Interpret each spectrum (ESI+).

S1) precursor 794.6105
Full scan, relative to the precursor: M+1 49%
[67.0550,0.007](C5H7+)  [86.0967,0.013](C5H12N+)  [184.0743,0.010]  [198.9749,0.009]  [300.9392,0.015]  [300.9831,0.019]  [484.3242,0.038](C24H47NNaO7+)  [554.2192,0.006]  [709.8419,0.009]  [794.6126,1.000](C44H85NNaO9+ (precursor))
-> The ion is C44H85NNaO9+. This ion alone may not settle the call. (p = 0.95). Observed at 533 s. CE 40.

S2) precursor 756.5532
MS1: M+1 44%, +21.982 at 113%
[60.0815,0.036]  [86.0969,0.218](C5H12N+)  [125.0000,0.184](C2H6O4P+)  [184.0733,1.000](C5H15NO4P+)  [214.0512,0.031]
-> Level 3: PC 34:3 | C42H78NO8P | [M+H]+. Observed at 533 s. CE 40.

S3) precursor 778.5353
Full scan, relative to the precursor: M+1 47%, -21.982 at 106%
[55.0550,0.063](C4H7+)  [57.0707,0.130](C4H9+)  [67.0549,0.144](C5H7+)  [69.0704,0.056](C5H9+)  [71.0737,0.115]  [71.0860,0.112](C5H11+)  [79.0548,0.089](C6H7+)  [81.0705,0.154](C6H9+)  [83.0860,0.054](C6H11+)  [86.0970,0.701](C5H12N+)  [91.0548,0.045](C7H7+)  [93.0704,0.132](C7H9+)  [95.0860,0.168](C7H11+)  [105.0703,0.033]  [107.0855,0.038]  [109.1012,0.061](C8H13+)  [121.1010,0.046](C9H13+)  [125.0000,0.053]  [135.1168,0.044](C10H15+)  [146.9818,1.000](C2H5NaO4P+)  [184.0737,0.188]  [214.0074,0.288]  [300.9708,0.070]  [573.4836,0.077]  [595.4703,0.604]  [596.4738,0.057]  [719.4619,0.549](C39H69NaO8P+ loss of C3H9N)  [720.4629,0.061]  [778.5377,0.631](C42H78NNaO8P+ (precursor))
-> The ion is C42H78NNaO8P+. Class: Glycerophospholipids. (p = 0.97). Observed at 535 s. CE 40.

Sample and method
Organism: Triticum aestivum
Acquired on: Thermo Q Exactive HF-X Orbitrap
Method: positive polarity, C18
Extract: 80% methanol
Material: grain
Strain: Zhengmai 7698
This injection: sample source: wheat grains; chromatography: Reversed phase; Thermo Hypersil GOLD C18 (100 x 2.1mm, 1.9um)
Dataset: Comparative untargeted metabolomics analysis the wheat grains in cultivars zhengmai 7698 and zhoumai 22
